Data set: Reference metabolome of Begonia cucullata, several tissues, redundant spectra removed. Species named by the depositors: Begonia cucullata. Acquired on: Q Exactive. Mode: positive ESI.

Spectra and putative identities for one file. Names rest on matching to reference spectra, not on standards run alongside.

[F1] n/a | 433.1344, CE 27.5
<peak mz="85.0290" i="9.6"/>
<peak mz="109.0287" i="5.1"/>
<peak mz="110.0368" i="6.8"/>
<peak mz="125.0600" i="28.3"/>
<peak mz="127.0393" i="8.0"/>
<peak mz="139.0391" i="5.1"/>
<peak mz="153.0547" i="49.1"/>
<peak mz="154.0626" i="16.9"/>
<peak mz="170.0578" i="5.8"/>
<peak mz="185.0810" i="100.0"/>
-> Ion C18H25O12+, likely [M+H]+ of C18H24O12; structure open. Estimated probability 0.98.
Assigned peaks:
- 185.0810 C9H13O4+
- 154.0626 C8H10O3+•
- 153.0547 C8H9O3+
- 139.0391 C7H7O3+
- 127.0393 C6H7O3+
- 125.0600 C7H9O2+
- 109.0287 C6H5O2+
- 85.0290 C4H5O2+

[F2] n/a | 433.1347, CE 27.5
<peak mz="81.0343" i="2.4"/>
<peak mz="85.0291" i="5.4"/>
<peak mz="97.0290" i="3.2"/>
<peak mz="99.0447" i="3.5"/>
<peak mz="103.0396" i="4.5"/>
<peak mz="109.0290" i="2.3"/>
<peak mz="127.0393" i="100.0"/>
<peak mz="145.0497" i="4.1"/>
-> Ion C18H25O12+, likely [M+H]+ of C18H24O12; structure open. Likely class: Saccharolipids. Estimated probability 0.97.
Candidates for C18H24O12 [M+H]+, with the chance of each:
- 0.30 Licoagroside B, Cc1occc(=O)c1OC1OC(COC(=O)CC(C)(O)CC(=O)O)C(O)C(O)C1O
- 0.70 other
Assigned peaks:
- 145.0497 C6H9O4+
- 127.0393 C6H7O3+
- 103.0396 C4H7O3+
- 85.0291 C4H5O2+

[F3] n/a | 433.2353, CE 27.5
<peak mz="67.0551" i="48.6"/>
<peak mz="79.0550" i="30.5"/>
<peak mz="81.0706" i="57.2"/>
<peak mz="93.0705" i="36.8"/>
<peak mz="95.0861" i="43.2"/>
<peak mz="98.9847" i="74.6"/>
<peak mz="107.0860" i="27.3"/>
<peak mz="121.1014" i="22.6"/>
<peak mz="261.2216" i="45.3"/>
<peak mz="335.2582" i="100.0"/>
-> Ion C21H38O7P+, likely [M+H]+ of C21H37O7P; structure open. Likely class: Glycerophospholipids. Estimated probability 0.92.
Assigned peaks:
- 335.2582 C21H35O3+
- 261.2216 C18H29O+
- 121.1014 C9H13+
- 107.0860 C8H11+
- 98.9847 H4O4P+
- 95.0861 C7H11+
- 93.0705 C7H9+
- 81.0706 C6H9+
- 79.0550 C6H7+
- 67.0551 C5H7+

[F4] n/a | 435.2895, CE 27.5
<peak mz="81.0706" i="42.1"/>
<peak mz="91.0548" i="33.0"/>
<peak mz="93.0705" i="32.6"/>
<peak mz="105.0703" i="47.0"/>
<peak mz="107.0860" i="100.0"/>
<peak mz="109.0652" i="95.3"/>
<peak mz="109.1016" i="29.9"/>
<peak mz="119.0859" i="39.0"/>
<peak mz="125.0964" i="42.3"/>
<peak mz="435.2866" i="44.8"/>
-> The ion is C29H39O3+. Estimated probability 0.93.
Assigned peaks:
- 435.2866 precursor
- 125.0964 C8H13O+
- 119.0859 C9H11+
- 109.1016 C8H13+
- 109.0652 C7H9O+
- 107.0860 C8H11+
- 105.0703 C8H9+
- 93.0705 C7H9+
- 91.0548 C7H7+
- 81.0706 C6H9+

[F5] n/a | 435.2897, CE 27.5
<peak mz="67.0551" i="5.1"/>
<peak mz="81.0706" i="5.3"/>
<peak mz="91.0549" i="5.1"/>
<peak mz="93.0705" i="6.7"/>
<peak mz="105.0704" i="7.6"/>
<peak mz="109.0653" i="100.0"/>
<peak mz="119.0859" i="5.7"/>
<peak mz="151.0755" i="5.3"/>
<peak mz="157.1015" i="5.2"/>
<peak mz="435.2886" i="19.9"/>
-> The ion is C29H39O3+. Estimated probability 0.98.
Assigned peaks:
- 435.2886 precursor
- 157.1015 C12H13+
- 151.0755 C9H11O2+
- 119.0859 C9H11+
- 109.0653 C7H9O+
- 105.0704 C8H9+
- 93.0705 C7H9+
- 91.0549 C7H7+
- 81.0706 C6H9+
- 67.0551 C5H7+

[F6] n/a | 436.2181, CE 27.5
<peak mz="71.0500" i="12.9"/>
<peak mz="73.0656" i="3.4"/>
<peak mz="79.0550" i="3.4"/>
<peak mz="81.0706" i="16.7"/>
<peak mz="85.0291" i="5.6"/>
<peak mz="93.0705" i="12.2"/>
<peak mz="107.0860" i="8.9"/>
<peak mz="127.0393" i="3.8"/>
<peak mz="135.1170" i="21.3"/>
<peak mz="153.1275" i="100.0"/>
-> Ion C19H34NO10+, likely [M+NH4]+ of C19H30O10; structure open. Estimated probability 1.00.
Assigned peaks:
- 153.1275 C10H17O+
- 135.1170 C10H15+
- 107.0860 C8H11+
- 93.0705 C7H9+
- 85.0291 C4H5O2+
- 81.0706 C6H9+
- 71.0500 C4H7O+

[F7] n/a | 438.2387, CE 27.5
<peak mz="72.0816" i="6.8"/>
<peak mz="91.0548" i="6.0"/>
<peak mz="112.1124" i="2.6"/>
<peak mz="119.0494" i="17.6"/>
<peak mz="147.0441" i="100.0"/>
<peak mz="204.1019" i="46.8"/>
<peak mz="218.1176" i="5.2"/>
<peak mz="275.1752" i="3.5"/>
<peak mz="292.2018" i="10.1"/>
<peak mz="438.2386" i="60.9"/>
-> C25H31N3O4, [M+H]+: Dicoumaroyl Spermidine or an isomer (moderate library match). O=C(C=Cc1ccc(O)cc1)NCCCCNCCCNC(=O)C=Cc1ccc(O)cc1.
Assigned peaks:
- 438.2386 precursor
- 292.2018 C16H26N3O2+
- 275.1752 C16H23N2O2+
- 204.1019 C12H14NO2+
- 147.0441 C9H7O2+
- 119.0494 C8H7O+
- 72.0816 C4H10N+

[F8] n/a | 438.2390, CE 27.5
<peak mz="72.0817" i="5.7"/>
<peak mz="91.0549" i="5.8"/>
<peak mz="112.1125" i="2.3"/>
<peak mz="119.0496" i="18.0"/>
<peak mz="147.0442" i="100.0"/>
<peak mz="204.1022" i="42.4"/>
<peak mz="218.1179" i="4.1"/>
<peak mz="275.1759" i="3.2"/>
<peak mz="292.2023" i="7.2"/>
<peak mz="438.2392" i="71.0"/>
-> Formula C25H31N3O4, ion [M+H]+. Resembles Dicoumaroyl Spermidine (N(CCCCNC(=O)C=Cc1ccc(O)cc1)CCCNC(=O)C=Cc1ccc(O)cc1) but not peak for peak; possibly an isomer. Class: Benzenoids / Benzene and substituted derivatives.
Assigned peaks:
- 438.2392 precursor
- 292.2023 C16H26N3O2+
- 275.1759 C16H23N2O2+
- 204.1022 C12H14NO2+
- 147.0442 C9H7O2+
- 119.0496 C8H7O+
- 72.0817 C4H10N+

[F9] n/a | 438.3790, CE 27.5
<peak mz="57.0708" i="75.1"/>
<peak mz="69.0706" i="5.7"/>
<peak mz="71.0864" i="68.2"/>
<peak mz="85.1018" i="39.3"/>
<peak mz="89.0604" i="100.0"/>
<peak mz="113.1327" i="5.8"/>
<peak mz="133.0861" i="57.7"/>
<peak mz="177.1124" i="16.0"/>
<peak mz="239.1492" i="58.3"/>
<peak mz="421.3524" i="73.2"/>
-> Ion C23H52NO6+, likely [M+NH4]+ of C23H48O6; structure open. Estimated probability 0.99.
Candidates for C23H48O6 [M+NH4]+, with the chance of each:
- 0.30 2-[2-[2-[2-(2-tridecoxyethoxy)ethoxy]ethoxy]ethoxy]ethanol, CCCCCCCCCCCCCOCCOCCOCCOCCOCCO
- 0.70 other
Assigned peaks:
- 421.3524 C23H49O6+
- 239.1492 C10H23O6+
- 113.1327 C8H17+
- 85.1018 C6H13+
- 71.0864 C5H11+
- 69.0706 C5H9+
- 57.0708 C4H9+

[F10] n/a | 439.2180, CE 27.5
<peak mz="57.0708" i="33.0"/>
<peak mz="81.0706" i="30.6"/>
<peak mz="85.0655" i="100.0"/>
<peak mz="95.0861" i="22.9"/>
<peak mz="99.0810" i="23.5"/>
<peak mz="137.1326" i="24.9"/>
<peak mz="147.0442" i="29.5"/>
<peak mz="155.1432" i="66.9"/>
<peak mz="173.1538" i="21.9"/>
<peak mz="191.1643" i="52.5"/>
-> Ion C19H35O11+, likely [M+H]+ of C19H34O11; structure open. Estimated probability 0.96.
Assigned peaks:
- 191.1643 C10H23O3+
- 173.1538 C10H21O2+
- 155.1432 C10H19O+
- 147.0442 C9H7O2+
- 137.1326 C10H17+
- 99.0810 C6H11O+
- 95.0861 C7H11+
- 85.0655 C5H9O+
- 81.0706 C6H9+
- 57.0708 C4H9+

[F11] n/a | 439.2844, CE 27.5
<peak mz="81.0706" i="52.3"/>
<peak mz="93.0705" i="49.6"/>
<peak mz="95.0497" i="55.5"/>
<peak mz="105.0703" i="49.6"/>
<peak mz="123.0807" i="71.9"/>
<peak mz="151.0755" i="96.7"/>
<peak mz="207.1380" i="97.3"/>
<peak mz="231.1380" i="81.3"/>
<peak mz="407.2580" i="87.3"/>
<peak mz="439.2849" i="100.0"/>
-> Ion formula probably C28H39O4+. Estimated probability 0.81.
Assigned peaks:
- 439.2849 precursor
- 407.2580 C27H35O3+
- 231.1380 C15H19O2+
- 207.1380 C13H19O2+
- 151.0755 C9H11O2+
- 123.0807 C8H11O+
- 105.0703 C8H9+
- 95.0497 C6H7O+
- 93.0705 C7H9+
- 81.0706 C6H9+

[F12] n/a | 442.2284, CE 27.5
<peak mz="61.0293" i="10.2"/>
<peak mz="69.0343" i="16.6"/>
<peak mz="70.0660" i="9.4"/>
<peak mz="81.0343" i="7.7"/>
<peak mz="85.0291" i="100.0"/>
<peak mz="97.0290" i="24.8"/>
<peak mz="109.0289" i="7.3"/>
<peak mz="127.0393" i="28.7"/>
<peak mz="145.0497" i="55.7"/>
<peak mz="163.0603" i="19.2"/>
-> Ion C18H36NO11+, likely [M+NH4]+ of C18H32O11; structure open. Likely class: Fatty Acyls. Estimated probability 0.97.
Assigned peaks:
- 163.0603 C6H11O5+
- 145.0497 C6H9O4+
- 127.0393 C6H7O3+
- 109.0289 C6H5O2+
- 97.0290 C5H5O2+
- 85.0291 C4H5O2+
- 81.0343 C5H5O+
- 69.0343 C4H5O+
- 61.0293 C2H5O2+

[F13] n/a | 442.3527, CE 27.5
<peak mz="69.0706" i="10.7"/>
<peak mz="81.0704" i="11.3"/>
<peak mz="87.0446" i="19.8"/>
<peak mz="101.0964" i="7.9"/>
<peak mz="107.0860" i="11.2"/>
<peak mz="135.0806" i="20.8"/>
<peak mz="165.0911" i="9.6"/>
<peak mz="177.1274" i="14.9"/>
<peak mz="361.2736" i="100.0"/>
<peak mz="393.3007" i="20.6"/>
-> The ion is C25H48NO5+. Estimated probability 0.96.
Assigned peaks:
- 393.3007 C24H41O4+
- 361.2736 C23H37O3+
- 177.1274 C12H17O+
- 165.0911 C10H13O2+
- 135.0806 C9H11O+
- 107.0860 C8H11+
- 101.0964 C6H13O+
- 87.0446 C4H7O2+
- 81.0704 C6H9+
- 69.0706 C5H9+

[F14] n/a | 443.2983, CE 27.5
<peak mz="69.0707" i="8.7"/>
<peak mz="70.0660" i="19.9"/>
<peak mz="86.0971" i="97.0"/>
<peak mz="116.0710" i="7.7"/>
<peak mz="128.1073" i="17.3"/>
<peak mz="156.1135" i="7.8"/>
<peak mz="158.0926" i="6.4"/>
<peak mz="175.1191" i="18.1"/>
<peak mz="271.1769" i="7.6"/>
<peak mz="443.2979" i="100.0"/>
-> Ion C20H39N6O5+, likely [M+H]+ of C20H38N6O5; structure open. Estimated probability 0.99.
Candidates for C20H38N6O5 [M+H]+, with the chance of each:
- 0.30 Leupeptin acid, CC(=O)NC(CC(C)C)C(=O)NC(CC(C)C)C(=O)NC(CCCN=C(N)N)C(=O)O
- 0.70 other
Assigned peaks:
- 443.2979 precursor
- 271.1769 C12H23N4O3+
- 175.1191 C6H15N4O2+
- 158.0926 C6H12N3O2+
- 156.1135 C7H14N3O+
- 128.1073 C7H14NO+
- 116.0710 C5H10NO2+
- 86.0971 C5H12N+
- 70.0660 C4H8N+
- 69.0707 C5H9+

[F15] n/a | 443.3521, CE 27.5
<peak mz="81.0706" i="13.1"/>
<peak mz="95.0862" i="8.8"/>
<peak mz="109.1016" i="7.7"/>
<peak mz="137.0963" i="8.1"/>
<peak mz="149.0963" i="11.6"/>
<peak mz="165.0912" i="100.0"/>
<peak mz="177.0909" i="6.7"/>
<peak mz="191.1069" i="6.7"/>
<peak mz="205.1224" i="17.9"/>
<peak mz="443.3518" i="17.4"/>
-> The ion is C29H47O3+. Likely class: Prenol lipids. Estimated probability 1.00.
Assigned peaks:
- 443.3518 precursor
- 205.1224 C13H17O2+
- 191.1069 C12H15O2+
- 177.0909 C11H13O2+
- 165.0912 C10H13O2+
- 149.0963 C10H13O+
- 137.0963 C9H13O+
- 109.1016 C8H13+
- 95.0862 C7H11+
- 81.0706 C6H9+

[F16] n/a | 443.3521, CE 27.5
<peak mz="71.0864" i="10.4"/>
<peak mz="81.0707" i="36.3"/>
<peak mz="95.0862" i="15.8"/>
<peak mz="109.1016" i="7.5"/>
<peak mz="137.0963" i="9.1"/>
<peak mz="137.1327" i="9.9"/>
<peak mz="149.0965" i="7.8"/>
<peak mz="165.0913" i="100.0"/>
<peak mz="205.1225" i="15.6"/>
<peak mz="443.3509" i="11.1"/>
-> The ion is C29H47O3+. Likely class: Prenol lipids. Estimated probability 1.00.
Candidates, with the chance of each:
- 0.17 13'-carboxy-alpha-tocopherol, Cc1c(C)c2c(c(C)c1O)CCC(C)(CCCC(C)CCCC(C)CCCC(C)C(=O)O)O2 as [M+H-H2O]+
- 0.06 CC(C)=CCCC(C)=CCCC(C)=CCCC(C)(O)CCc1c(C)c(O)c(C)c(C)c1O as [M+H]+
- 0.04 CC(C=O)=CCCC(C)CCCC(C)CCCC1(C)CCc2c(C)c(O)c(C)c(C)c2O1 as [M+H]+ (in silico)
- 0.73 other
Assigned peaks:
- 443.3509 precursor
- 205.1225 C13H17O2+
- 165.0913 C10H13O2+
- 149.0965 C10H13O+
- 137.1327 C10H17+
- 137.0963 C9H13O+
- 109.1016 C8H13+
- 95.0862 C7H11+
- 81.0707 C6H9+
- 71.0864 C5H11+

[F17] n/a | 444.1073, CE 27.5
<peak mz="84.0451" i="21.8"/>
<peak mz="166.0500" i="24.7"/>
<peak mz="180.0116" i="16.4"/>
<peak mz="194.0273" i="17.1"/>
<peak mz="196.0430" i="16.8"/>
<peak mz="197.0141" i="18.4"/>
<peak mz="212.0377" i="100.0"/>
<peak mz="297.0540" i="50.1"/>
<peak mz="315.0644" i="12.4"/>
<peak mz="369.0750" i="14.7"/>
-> Ion C17H22N3O9S+, likely [M+H]+ of C17H21N3O9S; structure open. Likely class: Carboxylic acids and derivatives. Estimated probability 0.94.
Assigned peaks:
- 369.0750 C15H17N2O7S+
- 315.0644 C12H15N2O6S+
- 297.0540 C12H13N2O5S+
- 212.0377 C9H10NO3S+
- 197.0141 C8H7NO3S+•
- 196.0430 C9H10NO2S+
- 194.0273 C9H8NO2S+
- 180.0116 C8H6NO2S+
- 166.0500 C8H8NO3+
- 84.0451 C4H6NO+

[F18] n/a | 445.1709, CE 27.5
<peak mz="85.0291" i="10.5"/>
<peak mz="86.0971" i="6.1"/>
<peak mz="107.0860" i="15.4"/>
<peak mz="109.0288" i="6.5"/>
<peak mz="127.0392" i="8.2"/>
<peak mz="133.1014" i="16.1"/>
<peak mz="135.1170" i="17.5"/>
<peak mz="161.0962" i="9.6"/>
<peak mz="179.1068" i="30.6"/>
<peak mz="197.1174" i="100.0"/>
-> Ion C20H29O11+, likely [M+H]+ of C20H28O11; structure open. Estimated probability 0.99.
Candidates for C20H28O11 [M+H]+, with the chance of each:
- 0.11 CC1(C)CC(OC2OC(COC(=O)CC(=O)O)C(O)C(O)C2O)CC2(C)OC(=O)C=C12 (in silico)
- 0.89 other
Assigned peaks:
- 197.1174 C11H17O3+
- 179.1068 C11H15O2+
- 161.0962 C11H13O+
- 135.1170 C10H15+
- 133.1014 C10H13+
- 127.0392 C6H7O3+
- 109.0288 C6H5O2+
- 107.0860 C8H11+
- 85.0291 C4H5O2+

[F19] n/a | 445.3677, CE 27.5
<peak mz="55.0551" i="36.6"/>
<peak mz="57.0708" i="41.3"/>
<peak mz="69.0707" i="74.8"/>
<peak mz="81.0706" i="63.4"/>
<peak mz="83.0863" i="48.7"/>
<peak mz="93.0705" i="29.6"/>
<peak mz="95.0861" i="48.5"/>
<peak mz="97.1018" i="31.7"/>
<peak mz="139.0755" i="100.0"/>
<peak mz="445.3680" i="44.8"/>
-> The ion is C29H49O3+. Estimated probability 0.98.
Candidates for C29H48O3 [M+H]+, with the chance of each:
- 0.08 Cc1c(C)c2c(c(C=O)c1O)CCC(C)(CCCC(C)CCCC(C)CCCC(C)C)O2
- 0.04 CC(=CCC1=C(C)C(=O)C2(C)OC2(C)C1=O)CCCC(C)CCCC(C)CCCC(C)C
- 0.88 other
Assigned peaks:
- 445.3680 precursor
- 139.0755 C8H11O2+
- 97.1018 C7H13+
- 95.0861 C7H11+
- 93.0705 C7H9+
- 83.0863 C6H11+
- 81.0706 C6H9+
- 69.0707 C5H9+
- 57.0708 C4H9+
- 55.0551 C4H7+

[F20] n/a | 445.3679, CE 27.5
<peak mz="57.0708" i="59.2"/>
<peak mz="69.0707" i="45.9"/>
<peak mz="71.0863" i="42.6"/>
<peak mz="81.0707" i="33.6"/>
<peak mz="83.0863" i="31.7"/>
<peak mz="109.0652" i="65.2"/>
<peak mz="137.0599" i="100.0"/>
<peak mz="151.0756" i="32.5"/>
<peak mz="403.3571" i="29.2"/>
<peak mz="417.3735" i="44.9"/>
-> The ion is C29H49O3+. Estimated probability 0.96.
Candidates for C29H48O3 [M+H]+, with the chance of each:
- 0.08 Cc1c(OC=O)cc2c(c1C)OC(C)(CCCC(C)CCCC(C)CCCC(C)C)CC2
- 0.05 Cc1cc2c(c(C)c1OC=O)CCC(C)(CCCC(C)CCCC(C)CCCC(C)C)O2
- 0.04 CC(=O)Oc1cc(C)c2c(c1)CCC(C)(CCCC(C)CCCC(C)CCCC(C)C)O2
- 0.04 Cc1c(C)c2c(c(C=O)c1O)CCC(C)(CCCC(C)CCCC(C)CCCC(C)C)O2
- 0.79 other
Assigned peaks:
- 417.3735 C28H49O2+
- 403.3571 C27H47O2+
- 151.0756 C9H11O2+
- 137.0599 C8H9O2+
- 109.0652 C7H9O+
- 83.0863 C6H11+
- 81.0707 C6H9+
- 71.0863 C5H11+
- 69.0707 C5H9+
- 57.0708 C4H9+

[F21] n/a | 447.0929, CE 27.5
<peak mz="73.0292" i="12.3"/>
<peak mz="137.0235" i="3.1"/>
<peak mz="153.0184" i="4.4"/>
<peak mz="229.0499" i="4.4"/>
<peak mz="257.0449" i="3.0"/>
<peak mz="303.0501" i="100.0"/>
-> Ion C21H19O11+, likely [M+H]+ of C21H18O11; structure open. Likely class: Flavonoids. Estimated probability 0.96.
Candidates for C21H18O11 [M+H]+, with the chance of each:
- 0.13 CC1OC(Oc2c(-c3ccc(O)c(O)c3)oc3cc(O)cc(O)c3c2=O)C(=O)C(O)C1O (in silico)
- 0.87 other
Assigned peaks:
- 303.0501 C15H11O7+
- 229.0499 C13H9O4+
- 153.0184 C7H5O4+
- 73.0292 C3H5O2+

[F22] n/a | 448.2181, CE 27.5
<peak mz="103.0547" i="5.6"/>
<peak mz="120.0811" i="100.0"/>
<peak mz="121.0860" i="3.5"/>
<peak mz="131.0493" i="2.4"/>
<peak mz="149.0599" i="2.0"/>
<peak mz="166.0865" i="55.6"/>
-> Formula only (level 4): ion C20H34NO10+; adduct uncertain.
Assigned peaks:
- 166.0865 C9H12NO2+
- 103.0547 C8H7+

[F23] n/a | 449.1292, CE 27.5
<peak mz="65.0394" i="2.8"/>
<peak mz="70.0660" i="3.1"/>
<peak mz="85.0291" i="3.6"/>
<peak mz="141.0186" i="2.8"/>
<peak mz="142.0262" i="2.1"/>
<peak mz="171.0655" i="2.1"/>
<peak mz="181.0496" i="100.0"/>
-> Ion C18H25O13+, likely [M+H]+ of C18H24O13; structure open. Likely class: Tannins. Estimated probability 0.99.
Candidates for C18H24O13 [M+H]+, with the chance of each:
- 0.12 COc1cc(C(=O)OCC(O)CO)cc(OC)c1OC1OC(C(=O)O)C(O)C(O)C1O (in silico)
- 0.11 COc1cc(C(=O)OCC(O)COC2OC(C(=O)O)C(O)C(O)C2O)cc(OC)c1O
- 0.77 other
Assigned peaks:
- 181.0496 C9H9O4+

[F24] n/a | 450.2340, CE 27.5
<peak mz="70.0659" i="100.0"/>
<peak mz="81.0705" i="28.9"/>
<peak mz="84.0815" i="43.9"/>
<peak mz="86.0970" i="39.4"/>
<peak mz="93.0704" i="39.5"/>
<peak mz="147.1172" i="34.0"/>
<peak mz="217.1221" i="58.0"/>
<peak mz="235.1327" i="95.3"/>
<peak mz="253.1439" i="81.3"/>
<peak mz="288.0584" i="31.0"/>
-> The ion is C20H36NO10+. Estimated probability 0.99.
Assigned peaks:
- 253.1439 C14H21O4+
- 235.1327 C14H19O3+
- 217.1221 C14H17O2+
- 147.1172 C11H15+
- 93.0704 C7H9+
- 81.0705 C6H9+

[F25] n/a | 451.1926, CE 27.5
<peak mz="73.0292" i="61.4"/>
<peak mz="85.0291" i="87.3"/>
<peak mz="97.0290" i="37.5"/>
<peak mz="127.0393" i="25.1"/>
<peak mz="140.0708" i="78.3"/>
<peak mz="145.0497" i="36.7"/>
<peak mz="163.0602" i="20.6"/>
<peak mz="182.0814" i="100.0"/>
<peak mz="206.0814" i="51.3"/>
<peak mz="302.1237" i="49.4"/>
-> Ion C18H31N2O11+, likely [M+NH4]+ of C18H27NO11; structure open. Estimated probability 0.95.
Assigned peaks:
- 302.1237 C13H20NO7+
- 206.0814 C11H12NO3+
- 182.0814 C9H12NO3+
- 163.0602 C6H11O5+
- 145.0497 C6H9O4+
- 140.0708 C7H10NO2+
- 127.0393 C6H7O3+
- 97.0290 C5H5O2+
- 85.0291 C4H5O2+
- 73.0292 C3H5O2+

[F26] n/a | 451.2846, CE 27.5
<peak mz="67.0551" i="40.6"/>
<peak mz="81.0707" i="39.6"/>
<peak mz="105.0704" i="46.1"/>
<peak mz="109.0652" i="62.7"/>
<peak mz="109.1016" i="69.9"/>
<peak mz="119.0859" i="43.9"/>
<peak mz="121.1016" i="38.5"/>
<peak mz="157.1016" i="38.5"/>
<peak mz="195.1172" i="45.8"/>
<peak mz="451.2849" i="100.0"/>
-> The ion is C29H39O4+. Estimated probability 0.98.
Assigned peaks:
- 451.2849 precursor
- 195.1172 C15H15+
- 157.1016 C12H13+
- 121.1016 C9H13+
- 119.0859 C9H11+
- 109.1016 C8H13+
- 109.0652 C7H9O+
- 105.0704 C8H9+
- 81.0707 C6H9+
- 67.0551 C5H7+

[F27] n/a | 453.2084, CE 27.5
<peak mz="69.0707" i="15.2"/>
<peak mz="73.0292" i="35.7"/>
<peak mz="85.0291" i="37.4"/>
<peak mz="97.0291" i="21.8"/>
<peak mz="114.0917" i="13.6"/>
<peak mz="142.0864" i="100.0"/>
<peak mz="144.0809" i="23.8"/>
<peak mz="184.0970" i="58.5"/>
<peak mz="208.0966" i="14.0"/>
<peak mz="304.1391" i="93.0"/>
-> Ion C18H33N2O11+, likely [M+NH4]+ of C18H29NO11; structure open. Estimated probability 0.95.
Assigned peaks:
- 304.1391 C13H22NO7+
- 208.0966 C11H14NO3+
- 184.0970 C9H14NO3+
- 144.0809 C10H10N+
- 142.0864 C7H12NO2+
- 114.0917 C6H12NO+
- 97.0291 C5H5O2+
- 85.0291 C4H5O2+
- 73.0292 C3H5O2+
- 69.0707 C5H9+

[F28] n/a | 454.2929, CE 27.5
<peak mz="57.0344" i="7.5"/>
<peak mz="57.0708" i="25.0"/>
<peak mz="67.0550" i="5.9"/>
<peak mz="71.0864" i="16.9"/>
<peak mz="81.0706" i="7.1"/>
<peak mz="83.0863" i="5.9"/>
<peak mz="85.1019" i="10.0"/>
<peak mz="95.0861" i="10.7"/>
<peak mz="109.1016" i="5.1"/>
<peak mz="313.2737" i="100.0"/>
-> [M+H]+ of LPE 16:0, C21H44NO7P (rule-based lipid annotation).
Assigned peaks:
- 313.2737 C19H37O3+
- 109.1016 C8H13+
- 95.0861 C7H11+
- 85.1019 C6H13+
- 83.0863 C6H11+
- 81.0706 C6H9+
- 71.0864 C5H11+
- 67.0550 C5H7+
- 57.0708 C4H9+
- 57.0344 C3H5O+

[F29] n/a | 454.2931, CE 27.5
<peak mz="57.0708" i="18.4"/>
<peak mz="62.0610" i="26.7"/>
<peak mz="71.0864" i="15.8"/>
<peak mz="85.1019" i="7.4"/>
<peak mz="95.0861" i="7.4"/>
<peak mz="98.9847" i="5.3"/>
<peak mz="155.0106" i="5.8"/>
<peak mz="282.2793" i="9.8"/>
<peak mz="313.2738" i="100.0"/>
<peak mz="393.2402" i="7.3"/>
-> Fragments are those of a lysophosphatidylethanolamine. Mass fits LPE 16:0, C21H44NO7P, as [M+H]+. Branching and the place of the chain on the backbone are not determined.
Assigned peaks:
- 393.2402 C19H38O6P+
- 313.2738 C19H37O3+
- 282.2793 C18H36NO+
- 155.0106 C3H8O5P+
- 98.9847 H4O4P+
- 95.0861 C7H11+
- 85.1019 C6H13+
- 71.0864 C5H11+
- 62.0610 C2H8NO+
- 57.0708 C4H9+

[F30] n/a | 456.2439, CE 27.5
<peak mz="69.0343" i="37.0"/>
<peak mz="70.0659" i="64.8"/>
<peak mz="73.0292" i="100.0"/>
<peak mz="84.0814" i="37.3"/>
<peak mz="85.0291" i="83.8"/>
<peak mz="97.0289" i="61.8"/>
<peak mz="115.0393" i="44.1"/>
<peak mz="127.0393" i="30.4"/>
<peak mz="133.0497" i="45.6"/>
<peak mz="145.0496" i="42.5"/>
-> The ion is C19H38NO11+. Likely class: Fatty Acyls. Estimated probability 1.00.
Assigned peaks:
- 145.0496 C6H9O4+
- 133.0497 C5H9O4+
- 127.0393 C6H7O3+
- 115.0393 C5H7O3+
- 97.0289 C5H5O2+
- 85.0291 C4H5O2+
- 73.0292 C3H5O2+
- 69.0343 C4H5O+

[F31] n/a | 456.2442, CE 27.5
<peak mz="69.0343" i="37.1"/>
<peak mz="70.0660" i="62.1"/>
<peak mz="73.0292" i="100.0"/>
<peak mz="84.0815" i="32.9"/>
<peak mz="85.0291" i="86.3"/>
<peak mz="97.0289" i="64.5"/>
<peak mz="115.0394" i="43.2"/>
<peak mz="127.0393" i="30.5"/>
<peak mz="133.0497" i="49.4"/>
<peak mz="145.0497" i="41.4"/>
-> The ion is C19H38NO11+. Likely class: Fatty Acyls. Estimated probability 1.00.
Assigned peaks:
- 145.0497 C6H9O4+
- 133.0497 C5H9O4+
- 127.0393 C6H7O3+
- 115.0394 C5H7O3+
- 97.0289 C5H5O2+
- 85.0291 C4H5O2+
- 73.0292 C3H5O2+
- 69.0343 C4H5O+

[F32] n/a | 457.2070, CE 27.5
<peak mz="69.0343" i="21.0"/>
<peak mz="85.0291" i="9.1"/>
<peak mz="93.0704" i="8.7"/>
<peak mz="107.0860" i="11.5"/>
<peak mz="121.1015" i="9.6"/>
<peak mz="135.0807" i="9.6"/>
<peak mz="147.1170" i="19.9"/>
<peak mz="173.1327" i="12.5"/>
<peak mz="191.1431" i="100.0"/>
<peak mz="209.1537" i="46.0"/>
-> The ion is C22H33O10+. Estimated probability 0.99.
Assigned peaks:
- 209.1537 C13H21O2+
- 191.1431 C13H19O+
- 173.1327 C13H17+
- 147.1170 C11H15+
- 135.0807 C9H11O+
- 121.1015 C9H13+
- 107.0860 C8H11+
- 93.0704 C7H9+
- 85.0291 C4H5O2+
- 69.0343 C4H5O+

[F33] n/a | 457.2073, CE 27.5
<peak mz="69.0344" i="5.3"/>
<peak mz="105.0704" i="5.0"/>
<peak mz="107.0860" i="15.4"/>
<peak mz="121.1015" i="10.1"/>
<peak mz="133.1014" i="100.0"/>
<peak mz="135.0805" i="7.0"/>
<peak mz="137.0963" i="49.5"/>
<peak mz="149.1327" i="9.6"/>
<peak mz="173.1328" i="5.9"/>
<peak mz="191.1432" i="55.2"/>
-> The ion is C22H33O10+. Likely class: Fatty Acyls. Estimated probability 0.98.
Assigned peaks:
- 191.1432 C13H19O+
- 173.1328 C13H17+
- 149.1327 C11H17+
- 137.0963 C9H13O+
- 135.0805 C9H11O+
- 133.1014 C10H13+
- 121.1015 C9H13+
- 107.0860 C8H11+
- 105.0704 C8H9+
- 69.0344 C4H5O+

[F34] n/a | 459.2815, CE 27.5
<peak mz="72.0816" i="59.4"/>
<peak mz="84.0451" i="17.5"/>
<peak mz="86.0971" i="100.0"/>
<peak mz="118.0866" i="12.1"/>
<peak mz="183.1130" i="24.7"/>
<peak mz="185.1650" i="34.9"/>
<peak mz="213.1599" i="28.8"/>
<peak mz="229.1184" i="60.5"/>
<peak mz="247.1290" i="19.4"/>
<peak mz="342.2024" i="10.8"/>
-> Ion C21H39N4O7+, likely [M+H]+ of C21H38N4O7; structure open. Estimated probability 0.93.
Candidates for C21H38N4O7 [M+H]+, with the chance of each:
- 0.16 CC(C)CC(NC(=O)C(NC(=O)C(N)CCC(=O)O)C(C)C)C(=O)NC(C(=O)O)C(C)C (in silico)
- 0.84 other
Assigned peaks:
- 342.2024 C16H28N3O5+
- 247.1290 C10H19N2O5+
- 229.1184 C10H17N2O4+
- 213.1599 C11H21N2O2+
- 185.1650 C10H21N2O+
- 183.1130 C9H15N2O2+
- 118.0866 C5H12NO2+
- 86.0971 C5H12N+
- 84.0451 C4H6NO+
- 72.0816 C4H10N+

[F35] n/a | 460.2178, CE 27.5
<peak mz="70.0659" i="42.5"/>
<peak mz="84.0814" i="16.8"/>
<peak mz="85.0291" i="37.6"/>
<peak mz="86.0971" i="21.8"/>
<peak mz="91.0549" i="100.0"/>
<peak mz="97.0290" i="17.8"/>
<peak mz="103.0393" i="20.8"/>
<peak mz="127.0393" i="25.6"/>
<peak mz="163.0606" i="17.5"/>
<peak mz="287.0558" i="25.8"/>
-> The ion is C21H34NO10+. Estimated probability 0.98.
Assigned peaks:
- 163.0606 C6H11O5+
- 127.0393 C6H7O3+
- 103.0393 C4H7O3+
- 97.0290 C5H5O2+
- 91.0549 C7H7+
- 85.0291 C4H5O2+

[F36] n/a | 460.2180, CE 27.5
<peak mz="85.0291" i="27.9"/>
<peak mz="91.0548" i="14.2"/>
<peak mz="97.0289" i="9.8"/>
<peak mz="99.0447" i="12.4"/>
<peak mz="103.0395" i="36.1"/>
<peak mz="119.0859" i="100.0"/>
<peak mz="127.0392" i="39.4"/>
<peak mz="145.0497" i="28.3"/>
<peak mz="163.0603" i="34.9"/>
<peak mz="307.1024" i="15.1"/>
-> The ion is C21H34NO10+. Estimated probability 1.00.
Assigned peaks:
- 307.1024 C12H19O9+
- 163.0603 C6H11O5+
- 145.0497 C6H9O4+
- 127.0392 C6H7O3+
- 119.0859 C9H11+
- 103.0395 C4H7O3+
- 99.0447 C5H7O2+
- 97.0289 C5H5O2+
- 91.0548 C7H7+
- 85.0291 C4H5O2+

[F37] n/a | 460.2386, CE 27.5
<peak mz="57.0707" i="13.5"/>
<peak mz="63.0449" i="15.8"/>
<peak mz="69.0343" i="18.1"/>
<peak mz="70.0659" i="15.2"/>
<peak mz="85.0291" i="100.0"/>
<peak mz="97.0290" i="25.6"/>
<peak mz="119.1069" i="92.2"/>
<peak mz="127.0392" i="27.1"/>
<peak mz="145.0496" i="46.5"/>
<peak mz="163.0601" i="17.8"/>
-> Ion C18H38NO12+, likely [M+NH4]+ of C18H34O12; structure open. Likely class: Organooxygen compounds. Estimated probability 0.98.
Candidates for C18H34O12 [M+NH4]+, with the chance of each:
- 0.06 CCCCOCCOC1OC(CO)C(OC2OC(CO)C(O)C(O)C2O)C(O)C1O (in silico)
- 0.04 CCCCOCCOC1OC(COC2OC(CO)C(O)C(O)C2O)C(O)C(O)C1O (in silico)
- 0.90 other
Assigned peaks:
- 163.0601 C6H11O5+
- 145.0496 C6H9O4+
- 127.0392 C6H7O3+
- 119.1069 C6H15O2+
- 97.0290 C5H5O2+
- 85.0291 C4H5O2+
- 69.0343 C4H5O+
- 63.0449 C2H7O2+
- 57.0707 C4H9+

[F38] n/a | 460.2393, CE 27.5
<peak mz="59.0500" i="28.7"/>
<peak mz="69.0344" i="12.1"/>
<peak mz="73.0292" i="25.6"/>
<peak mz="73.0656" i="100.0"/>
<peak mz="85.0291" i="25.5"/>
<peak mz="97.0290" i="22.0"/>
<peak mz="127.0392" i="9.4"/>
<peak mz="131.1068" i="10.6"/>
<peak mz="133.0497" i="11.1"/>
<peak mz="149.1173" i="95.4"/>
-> Ion C18H38NO12+, likely [M+NH4]+ of C18H34O12; structure open. Estimated probability 1.00.
Assigned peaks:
- 149.1173 C7H17O3+
- 133.0497 C5H9O4+
- 131.1068 C7H15O2+
- 127.0392 C6H7O3+
- 97.0290 C5H5O2+
- 85.0291 C4H5O2+
- 73.0656 C4H9O+
- 73.0292 C3H5O2+
- 69.0344 C4H5O+
- 59.0500 C3H7O+
